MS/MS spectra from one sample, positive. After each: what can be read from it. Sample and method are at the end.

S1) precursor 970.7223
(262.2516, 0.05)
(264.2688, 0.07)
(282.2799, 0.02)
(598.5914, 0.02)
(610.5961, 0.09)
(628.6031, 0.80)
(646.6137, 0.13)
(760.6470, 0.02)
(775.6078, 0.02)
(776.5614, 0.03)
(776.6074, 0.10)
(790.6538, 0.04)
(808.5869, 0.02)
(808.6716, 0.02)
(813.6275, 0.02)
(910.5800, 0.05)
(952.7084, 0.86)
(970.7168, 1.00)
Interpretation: Ion C54H100NO13+, likely [M+H]+ of C54H99NO13; structure open. Eluted at 7.3 min.
Fragment ions: m/z 264.2688 C18H34N+; m/z 610.5961 C42H76NO+; m/z 628.6031 C42H78NO2+; m/z 646.6137 C42H80NO3+; m/z 776.6074 C46H82NO8+ loss of C8H18O5; m/z 790.6538 C48H88NO7+ loss of C6H12O6; m/z 952.7084 C54H98NO12+ loss of H2O; m/z 970.7168 C54H100NO13+ precursor

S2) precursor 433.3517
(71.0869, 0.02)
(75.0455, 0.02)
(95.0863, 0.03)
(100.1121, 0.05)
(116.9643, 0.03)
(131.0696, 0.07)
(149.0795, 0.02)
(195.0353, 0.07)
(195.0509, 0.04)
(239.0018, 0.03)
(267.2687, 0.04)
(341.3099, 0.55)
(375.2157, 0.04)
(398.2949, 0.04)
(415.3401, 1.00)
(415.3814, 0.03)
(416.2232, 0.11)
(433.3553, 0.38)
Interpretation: The ion is C24H49O6+. This ion alone may not settle the call. Eluted at 3.4 min.
Fragment ions: m/z 131.0696 C6H11O3+; m/z 415.3401 C24H47O5+ loss of H2O; m/z 433.3553 C24H49O6+ precursor

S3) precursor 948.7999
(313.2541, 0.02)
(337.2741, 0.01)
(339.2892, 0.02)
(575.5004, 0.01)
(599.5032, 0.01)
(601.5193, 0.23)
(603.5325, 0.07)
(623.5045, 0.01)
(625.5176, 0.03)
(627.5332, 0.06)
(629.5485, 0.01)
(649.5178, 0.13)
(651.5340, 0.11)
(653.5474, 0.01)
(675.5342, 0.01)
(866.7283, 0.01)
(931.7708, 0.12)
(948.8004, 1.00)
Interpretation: The ion is C61H106NO6+. Eluted at 10.3 min.
Fragment ions: m/z 313.2541 C22H33O+; m/z 339.2892 C21H39O3+; m/z 599.5032 C39H67O4+; m/z 601.5193 C39H69O4+; m/z 603.5325 C39H71O4+; m/z 623.5045 C41H67O4+; m/z 625.5176 C41H69O4+; m/z 627.5332 C41H71O4+; m/z 629.5485 C41H73O4+; m/z 649.5178 C43H69O4+; m/z 651.5340 C43H71O4+; m/z 675.5342 C45H71O4+; m/z 866.7283 C55H96NO6+ loss of C6H10; m/z 948.8004 C61H106NO6+ precursor

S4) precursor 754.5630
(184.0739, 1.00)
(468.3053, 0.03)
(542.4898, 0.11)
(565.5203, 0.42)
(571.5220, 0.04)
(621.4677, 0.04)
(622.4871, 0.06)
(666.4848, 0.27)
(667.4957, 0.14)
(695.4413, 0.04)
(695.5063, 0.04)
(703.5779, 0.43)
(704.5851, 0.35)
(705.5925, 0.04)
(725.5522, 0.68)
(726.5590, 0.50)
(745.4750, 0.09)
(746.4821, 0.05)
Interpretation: The ion is best explained as C39H81NO10P+. Eluted at 6.1 min.
Fragment ions: m/z 184.0739 C5H15NO4P+; m/z 565.5203 C36H69O4+ loss of C3H12NO6P; m/z 621.4677 C37H66O5P+ loss of C2H15NO5

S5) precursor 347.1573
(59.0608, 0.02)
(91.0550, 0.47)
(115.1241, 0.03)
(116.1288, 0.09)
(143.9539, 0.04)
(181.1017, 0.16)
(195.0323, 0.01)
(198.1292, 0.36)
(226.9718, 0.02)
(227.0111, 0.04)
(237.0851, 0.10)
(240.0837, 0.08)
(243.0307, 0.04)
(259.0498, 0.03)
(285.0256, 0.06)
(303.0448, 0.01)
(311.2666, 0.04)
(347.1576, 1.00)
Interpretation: Ion C22H23N2S+, likely [M+H]+ of C22H22N2S; structure open. Likely class: Benzene and substituted derivatives. Eluted at 1.0 min.
Fragment ions: m/z 91.0550 C7H7+; m/z 115.1241 C6H15N2+; m/z 181.1017 C14H13+ loss of C8H10N2S; m/z 198.1292 C14H16N+ loss of C8H7NS; m/z 240.0837 C15H14NS+ loss of C7H9N; m/z 347.1576 C22H23N2S+ precursor
Chance of each structure for C22H22N2S [M+H]+: 1,1,3-tribenzylthiourea, S=C(NCc1ccccc1)N(Cc1ccccc1)Cc1ccccc1: 0.26; something else: 0.74

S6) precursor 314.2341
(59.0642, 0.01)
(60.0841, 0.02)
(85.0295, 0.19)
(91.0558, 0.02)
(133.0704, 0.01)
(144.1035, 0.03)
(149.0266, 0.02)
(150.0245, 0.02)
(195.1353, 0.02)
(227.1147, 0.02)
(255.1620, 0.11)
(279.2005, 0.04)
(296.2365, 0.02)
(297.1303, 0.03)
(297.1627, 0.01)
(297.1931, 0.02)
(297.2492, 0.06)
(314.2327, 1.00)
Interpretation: Fragments are those of a acylcarnitine. Mass fits CAR 10:1, C17H31NO4, as [M+H]+. Eluted at 0.5 min.
Fragment ions: m/z 85.0295 C4H5O2+; m/z 314.2327 C17H32NO4+ precursor

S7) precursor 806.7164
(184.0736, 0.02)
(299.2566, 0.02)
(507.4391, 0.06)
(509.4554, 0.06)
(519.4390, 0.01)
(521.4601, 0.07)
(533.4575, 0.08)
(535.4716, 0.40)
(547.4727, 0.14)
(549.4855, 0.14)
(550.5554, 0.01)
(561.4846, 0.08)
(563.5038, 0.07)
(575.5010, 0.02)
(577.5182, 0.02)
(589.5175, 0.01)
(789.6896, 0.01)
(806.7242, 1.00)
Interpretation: Ion C50H96NO6+, likely [M+NH4]+ of C50H92O6; structure open. Eluted at 10.1 min.
Fragment ions: m/z 507.4391 C32H59O4+; m/z 509.4554 C32H61O4+; m/z 521.4601 C33H61O4+; m/z 533.4575 C34H61O4+; m/z 535.4716 C34H63O4+; m/z 547.4727 C35H63O4+; m/z 549.4855 C35H65O4+; m/z 563.5038 C36H67O4+; m/z 575.5010 C37H67O4+; m/z 577.5182 C37H69O4+; m/z 806.7242 C50H96NO6+ precursor

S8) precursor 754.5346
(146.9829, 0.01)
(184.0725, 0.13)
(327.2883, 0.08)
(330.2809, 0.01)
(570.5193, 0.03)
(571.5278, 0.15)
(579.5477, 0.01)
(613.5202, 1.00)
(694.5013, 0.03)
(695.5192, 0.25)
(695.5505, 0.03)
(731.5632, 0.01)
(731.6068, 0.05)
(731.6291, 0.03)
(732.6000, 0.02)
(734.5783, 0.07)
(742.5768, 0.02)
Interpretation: The ion is C42H77NO8P+. Likely class: Glycerophospholipids. Eluted at 6.8 min.
Fragment ions: m/z 184.0725 C9H12O4+•; m/z 327.2883 C20H39O3+; m/z 571.5278 C35H71O5+ loss of C7H6NO3P; m/z 613.5202 C40H69O4+ loss of C2H8NO4P

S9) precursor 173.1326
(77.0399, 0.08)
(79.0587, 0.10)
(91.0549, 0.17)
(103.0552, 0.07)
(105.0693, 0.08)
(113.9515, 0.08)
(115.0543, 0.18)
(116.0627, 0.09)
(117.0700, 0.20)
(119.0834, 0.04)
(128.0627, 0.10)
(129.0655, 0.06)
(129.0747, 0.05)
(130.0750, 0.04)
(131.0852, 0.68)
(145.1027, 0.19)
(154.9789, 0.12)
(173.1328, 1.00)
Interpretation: The ion is C13H17+. Eluted at 3.1 min.
Fragment ions: m/z 77.0399 C6H5+ loss of C7H12; m/z 91.0549 C7H7+ loss of C6H10; m/z 103.0552 C8H7+ loss of C5H10; m/z 105.0693 C8H9+ loss of C5H8; m/z 115.0543 C9H7+ loss of C4H10; m/z 116.0627 C9H8+•; m/z 117.0700 C9H9+ loss of C4H8; m/z 131.0852 C10H11+ loss of C3H6; m/z 173.1328 C13H17+ precursor

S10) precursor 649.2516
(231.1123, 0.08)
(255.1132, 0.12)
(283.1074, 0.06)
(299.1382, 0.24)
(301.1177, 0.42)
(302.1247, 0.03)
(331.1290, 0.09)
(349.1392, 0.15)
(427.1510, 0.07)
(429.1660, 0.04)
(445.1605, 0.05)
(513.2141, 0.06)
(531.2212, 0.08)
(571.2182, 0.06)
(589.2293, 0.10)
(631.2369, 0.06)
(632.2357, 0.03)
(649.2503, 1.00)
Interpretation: Ion C33H37N4O10+, likely [M+H]+ of C33H36N4O10; structure open. Eluted at 0.4 min.
Fragment ions: m/z 231.1123 C13H15N2O2+; m/z 255.1132 C15H15N2O2+; m/z 283.1074 C16H15N2O3+; m/z 299.1382 C17H19N2O3+; m/z 301.1177 C16H17N2O4+; m/z 302.1247 C13H20NO7+; m/z 331.1290 C17H19N2O5+; m/z 349.1392 C17H21N2O6+; m/z 427.1510 C22H23N2O7+; m/z 429.1660 C22H25N2O7+; m/z 571.2182 C31H31N4O7+ loss of C2H6O3; m/z 589.2293 C31H33N4O8+ loss of C2H4O2; m/z 649.2503 C33H37N4O10+ precursor

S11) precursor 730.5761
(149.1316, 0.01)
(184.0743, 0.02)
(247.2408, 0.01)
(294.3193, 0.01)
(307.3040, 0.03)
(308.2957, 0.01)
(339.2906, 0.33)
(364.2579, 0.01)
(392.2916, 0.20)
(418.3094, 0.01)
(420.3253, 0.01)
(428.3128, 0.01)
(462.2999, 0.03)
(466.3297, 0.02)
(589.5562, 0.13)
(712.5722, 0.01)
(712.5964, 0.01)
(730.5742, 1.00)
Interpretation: The ion is C41H81NO7P+. Eluted at 7.9 min.
Fragment ions: m/z 184.0743 C5H15NO4P+; m/z 339.2906 C21H39O3+; m/z 392.2916 C20H43NO4P+; m/z 462.2999 C23H45NO6P+; m/z 466.3297 C23H49NO6P+; m/z 589.5562 C39H73O3+ loss of C2H8NO4P; m/z 730.5742 C41H81NO7P+ precursor

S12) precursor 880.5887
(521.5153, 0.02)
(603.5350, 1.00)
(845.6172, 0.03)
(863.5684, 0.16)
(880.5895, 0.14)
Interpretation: Ion C45H87NO13P+, likely [M+NH4]+ of C45H83O13P; structure open. Likely class: Glycerophospholipids. Eluted at 5.9 min.
Fragment ions: m/z 603.5350 C39H71O4+; m/z 863.5684 C45H84O13P+ loss of NH3; m/z 880.5895 C45H87NO13P+ precursor

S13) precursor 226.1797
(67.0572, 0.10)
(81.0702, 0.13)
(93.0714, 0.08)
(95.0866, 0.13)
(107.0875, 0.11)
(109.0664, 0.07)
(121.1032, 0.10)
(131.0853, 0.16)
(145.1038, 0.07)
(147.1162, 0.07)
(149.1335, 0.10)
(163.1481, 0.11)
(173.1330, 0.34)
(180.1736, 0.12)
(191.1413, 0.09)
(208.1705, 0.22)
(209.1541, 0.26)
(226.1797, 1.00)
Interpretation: The ion is C13H24NO2+. Eluted at 3.4 min.
Fragment ions: m/z 81.0702 C6H9+ loss of C7H15NO2; m/z 95.0866 C7H11+ loss of C6H13NO2; m/z 131.0853 C10H11+ loss of C3H13NO2; m/z 147.1162 C11H15+ loss of C2H9NO2; m/z 149.1335 C11H17+ loss of C2H7NO2; m/z 163.1481 C12H19+ loss of CH5NO2; m/z 173.1330 C13H17+ loss of 2 H2O + NH3; m/z 208.1705 C13H22NO+ loss of H2O; m/z 209.1541 C13H21O2+ loss of NH3; m/z 226.1797 C13H24NO2+ precursor

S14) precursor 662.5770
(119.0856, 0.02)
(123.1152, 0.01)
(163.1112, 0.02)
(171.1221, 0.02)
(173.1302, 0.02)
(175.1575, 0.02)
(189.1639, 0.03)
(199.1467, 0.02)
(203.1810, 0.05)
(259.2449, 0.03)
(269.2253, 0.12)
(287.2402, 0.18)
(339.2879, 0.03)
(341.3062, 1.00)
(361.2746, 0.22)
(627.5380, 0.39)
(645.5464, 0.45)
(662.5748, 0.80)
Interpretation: Tentative composition C41H76NO5+. Eluted at 8.2 min.
Fragment ions: m/z 203.1810 C15H23+; m/z 269.2253 C20H29+; m/z 341.3062 C21H41O3+; m/z 361.2746 C23H37O3+; m/z 627.5380 C41H71O4+ loss of H2O + NH3; m/z 645.5464 C41H73O5+ loss of NH3; m/z 662.5748 C41H76NO5+ precursor

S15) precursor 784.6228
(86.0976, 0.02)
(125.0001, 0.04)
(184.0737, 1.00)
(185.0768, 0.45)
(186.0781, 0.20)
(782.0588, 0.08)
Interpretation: The ion is C45H87NO7P+. Likely class: Glycerophospholipids. Eluted at 6.4 min.
Fragment ions: m/z 184.0737 C5H15NO4P+

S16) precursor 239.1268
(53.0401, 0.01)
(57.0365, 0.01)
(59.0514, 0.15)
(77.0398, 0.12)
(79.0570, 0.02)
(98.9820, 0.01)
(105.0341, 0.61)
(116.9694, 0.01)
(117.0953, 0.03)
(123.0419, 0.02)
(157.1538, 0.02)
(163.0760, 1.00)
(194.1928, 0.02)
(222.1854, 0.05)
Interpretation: Ion C13H19O4+, likely [M+H]+ of C13H18O4; structure open. Eluted at 0.6 min.
Fragment ions: m/z 77.0398 C6H5+ loss of C7H14O4; m/z 105.0341 C7H5O+ loss of C6H14O3; m/z 163.0760 C10H11O2+ loss of C3H8O2
Chance of each structure for C13H18O4 [M+H]+: 1-(2-hydroxypropoxy)propan-2-yl benzoate, CC(O)COCC(C)OC(=O)c1ccccc1: 0.30; 3-(3-hydroxypropoxy)propyl benzoate, O=C(OCCCOCCCO)c1ccccc1: 0.12; 2-(2-hydroxypropoxy)propyl benzoate, CC(O)COC(C)COC(=O)c1ccccc1: 0.06; 1-(1-hydroxypropan-2-yloxy)propan-2-yl benzoate, CC(CO)OCC(C)OC(=O)c1ccccc1: 0.06; 2-(1-hydroxypropan-2-yloxy)propyl benzoate, CC(CO)OC(C)COC(=O)c1ccccc1: 0.03; something else: 0.43

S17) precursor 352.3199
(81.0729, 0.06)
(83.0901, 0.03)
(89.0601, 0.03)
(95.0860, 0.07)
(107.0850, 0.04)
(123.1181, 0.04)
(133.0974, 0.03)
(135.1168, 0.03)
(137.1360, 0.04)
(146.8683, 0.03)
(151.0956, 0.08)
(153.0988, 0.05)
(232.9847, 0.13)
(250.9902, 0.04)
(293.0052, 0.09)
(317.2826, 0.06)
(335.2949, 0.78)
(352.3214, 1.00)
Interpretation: The ion is C22H42NO2+. Eluted at 2.4 min.
Fragment ions: m/z 95.0860 C7H11+; m/z 107.0850 C8H11+; m/z 123.1181 C9H15+; m/z 135.1168 C10H15+; m/z 317.2826 C22H37O+ loss of H2O + NH3; m/z 335.2949 C22H39O2+ loss of NH3; m/z 352.3214 C22H42NO2+ precursor

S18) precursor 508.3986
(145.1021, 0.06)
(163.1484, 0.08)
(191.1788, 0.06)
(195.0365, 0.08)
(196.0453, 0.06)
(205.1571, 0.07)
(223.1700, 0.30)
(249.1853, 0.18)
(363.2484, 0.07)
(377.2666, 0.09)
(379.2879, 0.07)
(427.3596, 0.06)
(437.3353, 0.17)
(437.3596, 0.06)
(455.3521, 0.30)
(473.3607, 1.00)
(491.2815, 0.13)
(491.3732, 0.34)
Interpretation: Ion C30H54NO5+, likely [M+NH4]+ of C30H50O5; structure open. Eluted at 0.8 min.
Fragment ions: m/z 145.1021 C11H13+; m/z 163.1484 C12H19+; m/z 191.1788 C14H23+; m/z 223.1700 C14H23O2+; m/z 249.1853 C16H25O2+; m/z 379.2879 C23H39O4+ loss of C7H15NO; m/z 427.3596 C29H47O2+ loss of CH7NO3; m/z 455.3521 C30H47O3+ loss of 2 H2O + NH3; m/z 473.3607 C30H49O4+ loss of H2O + NH3; m/z 491.3732 C30H51O5+ loss of NH3

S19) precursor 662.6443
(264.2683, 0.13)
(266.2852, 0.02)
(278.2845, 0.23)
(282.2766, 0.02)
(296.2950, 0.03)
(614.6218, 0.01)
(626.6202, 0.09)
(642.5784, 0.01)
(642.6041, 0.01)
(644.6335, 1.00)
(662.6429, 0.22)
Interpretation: The ion is C43H84NO3+. Likely class: Sphingolipids. Eluted at 8.7 min.
Fragment ions: m/z 264.2683 C18H34N+; m/z 278.2845 C19H36N+; m/z 644.6335 C43H82NO2+ loss of H2O; m/z 662.6429 C43H84NO3+ precursor

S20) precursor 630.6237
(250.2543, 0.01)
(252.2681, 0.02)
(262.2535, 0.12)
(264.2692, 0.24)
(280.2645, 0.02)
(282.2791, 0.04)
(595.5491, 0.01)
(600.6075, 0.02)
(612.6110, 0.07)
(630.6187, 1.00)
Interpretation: Ion C42H80NO2+, likely [M+H-H2O]+ of C42H81NO3; structure open. Eluted at 8.6 min.
Fragment ions: m/z 250.2543 C17H32N+; m/z 252.2681 C17H34N+; m/z 262.2535 C18H32N+; m/z 264.2692 C18H34N+; m/z 280.2645 C18H34NO+; m/z 282.2791 C18H36NO+; m/z 600.6075 C41H78NO+ loss of CH2O; m/z 612.6110 C42H78NO+ loss of H2O; m/z 630.6187 C42H80NO2+ precursor

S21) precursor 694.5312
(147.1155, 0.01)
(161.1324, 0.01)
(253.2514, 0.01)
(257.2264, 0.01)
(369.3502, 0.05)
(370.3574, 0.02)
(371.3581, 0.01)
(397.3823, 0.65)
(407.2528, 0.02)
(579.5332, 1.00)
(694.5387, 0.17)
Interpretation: Unknown. Eluted at 11.0 min.

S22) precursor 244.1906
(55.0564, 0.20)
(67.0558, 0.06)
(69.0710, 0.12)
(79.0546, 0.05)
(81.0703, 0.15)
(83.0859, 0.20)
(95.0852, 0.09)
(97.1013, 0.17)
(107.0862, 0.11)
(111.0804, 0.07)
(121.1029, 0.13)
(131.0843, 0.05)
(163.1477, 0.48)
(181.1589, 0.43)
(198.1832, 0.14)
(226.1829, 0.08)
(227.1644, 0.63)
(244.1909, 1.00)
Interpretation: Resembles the [M+H]+ spectrum of Brassylic acid (O=C(O)CCCCCCCCCCCC(=O)O, m/z 245.1747); the precursor differs by +HN -O. Likely C13H25NO3, observed as [M+H]+. Most simply O replaced by NH (such as acid to amide), position undetermined. The formula is firmer than the structure. Eluted at 3.4 min.
Fragment ions: m/z 69.0710 C5H9+ loss of C8H17NO3; m/z 79.0546 C6H7+ loss of C7H19NO3; m/z 81.0703 C6H9+ loss of C7H17NO3; m/z 83.0859 C6H11+ loss of C7H15NO3; m/z 95.0852 C7H11+ loss of C6H15NO3; m/z 97.1013 C7H13+ loss of C6H13NO3; m/z 107.0862 C8H11+ loss of C5H15NO3; m/z 111.0804 C7H11O+ loss of C6H15NO2; m/z 163.1477 C12H19+ loss of CH7NO3; m/z 181.1589 C12H21O+ loss of CH5NO2; m/z 227.1644 C13H23O3+ loss of NH3; m/z 244.1909 C13H26NO3+ precursor

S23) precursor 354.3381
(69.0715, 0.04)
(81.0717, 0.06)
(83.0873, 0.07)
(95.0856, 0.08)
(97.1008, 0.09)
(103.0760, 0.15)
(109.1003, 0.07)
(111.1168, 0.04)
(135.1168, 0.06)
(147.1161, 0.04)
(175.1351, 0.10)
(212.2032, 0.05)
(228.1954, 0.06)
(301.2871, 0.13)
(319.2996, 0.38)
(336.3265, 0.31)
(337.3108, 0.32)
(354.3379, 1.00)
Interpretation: The ion is C22H44NO2+. Eluted at 2.6 min.
Fragment ions: m/z 95.0856 C7H11+; m/z 97.1008 C7H13+; m/z 103.0760 C5H11O2+; m/z 111.1168 C8H15+; m/z 135.1168 C10H15+; m/z 228.1954 C13H26NO2+ loss of C9H18; m/z 319.2996 C22H39O+ loss of H2O + NH3; m/z 336.3265 C22H42NO+ loss of H2O; m/z 337.3108 C22H41O2+ loss of NH3; m/z 354.3379 C22H44NO2+ precursor

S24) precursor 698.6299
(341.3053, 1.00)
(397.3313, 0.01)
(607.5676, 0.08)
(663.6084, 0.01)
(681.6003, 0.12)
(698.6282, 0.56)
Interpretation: The ion is C42H84NO6+. Likely class: Glycerolipids. Eluted at 9.5 min.
Fragment ions: m/z 341.3053 C21H41O3+; m/z 607.5676 C39H75O4+ loss of C3H9NO2; m/z 681.6003 C42H81O6+ loss of NH3; m/z 698.6282 C42H84NO6+ precursor

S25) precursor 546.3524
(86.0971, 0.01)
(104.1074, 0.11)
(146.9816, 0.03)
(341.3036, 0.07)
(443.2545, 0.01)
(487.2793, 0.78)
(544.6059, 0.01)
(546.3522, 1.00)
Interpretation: LPC 18:0, C26H54NO7P, [M+Na]+ (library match). Eluted at 2.5 min.
Fragment ions: m/z 104.1074 C5H14NO+; m/z 146.9816 C2H5NaO4P+; m/z 341.3036 C21H41O3+; m/z 443.2545 C21H41NaO6P+ loss of C5H13NO; m/z 487.2793 C23H45NaO7P+ loss of C3H9N; m/z 546.3522 C26H54NNaO7P+ precursor

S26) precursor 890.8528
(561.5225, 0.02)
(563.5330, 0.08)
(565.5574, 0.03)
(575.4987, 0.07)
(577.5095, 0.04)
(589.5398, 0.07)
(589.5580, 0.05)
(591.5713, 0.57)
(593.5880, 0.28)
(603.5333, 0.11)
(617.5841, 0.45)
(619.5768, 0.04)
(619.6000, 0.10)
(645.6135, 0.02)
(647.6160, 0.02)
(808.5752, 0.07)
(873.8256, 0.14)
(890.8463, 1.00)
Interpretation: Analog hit: TG 56:2 | [M+NH4]+ | delta -42.0106 | -C2H2O. So [M+NH4]+ of C57H108O5. The scaffold is a hypothesis. Eluted at 11.3 min.
Fragment ions: m/z 561.5225 C37H69O3+; m/z 565.5574 C37H73O3+; m/z 589.5580 C39H73O3+; m/z 591.5713 C39H75O3+; m/z 593.5880 C39H77O3+; m/z 617.5841 C41H77O3+; m/z 619.6000 C41H79O3+; m/z 890.8463 C57H112NO5+ precursor

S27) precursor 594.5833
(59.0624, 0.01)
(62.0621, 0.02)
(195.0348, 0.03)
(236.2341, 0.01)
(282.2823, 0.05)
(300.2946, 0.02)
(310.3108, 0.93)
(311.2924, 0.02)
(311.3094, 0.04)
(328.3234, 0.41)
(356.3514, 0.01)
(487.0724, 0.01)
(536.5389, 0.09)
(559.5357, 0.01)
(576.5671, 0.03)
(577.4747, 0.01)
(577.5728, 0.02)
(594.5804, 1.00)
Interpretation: Ion C38H76NO3+, likely [M+H]+ of C38H75NO3; structure open. Likely class: Fatty Acyls. Eluted at 8.6 min.
Fragment ions: m/z 310.3108 C20H40NO+; m/z 328.3234 C20H42NO2+; m/z 536.5389 C35H70NO2+ loss of C3H6O; m/z 594.5804 C38H76NO3+ precursor
Chance of each structure for C38H75NO3 [M+H]+: 2-(octadecanoylamino)ethyl octadecanoate, CCCCCCCCCCCCCCCCCC(=O)NCCOC(=O)CCCCCCCCCCCCCCCCC: 0.18; N-(2-hydroxyethyl)-N-octadecanoyloctadecanamide, CCCCCCCCCCCCCCCCCC(=O)N(CCO)C(=O)CCCCCCCCCCCCCCCCC: 0.03; something else: 0.79

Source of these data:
Sample origin: Homo sapiens
Study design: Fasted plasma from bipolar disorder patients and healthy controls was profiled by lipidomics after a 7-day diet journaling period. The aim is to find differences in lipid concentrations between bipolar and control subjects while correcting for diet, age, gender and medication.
Clinical group: bipolar disorder (type I)
Material: fasted plasma
Method: positive mode QTOF
Project: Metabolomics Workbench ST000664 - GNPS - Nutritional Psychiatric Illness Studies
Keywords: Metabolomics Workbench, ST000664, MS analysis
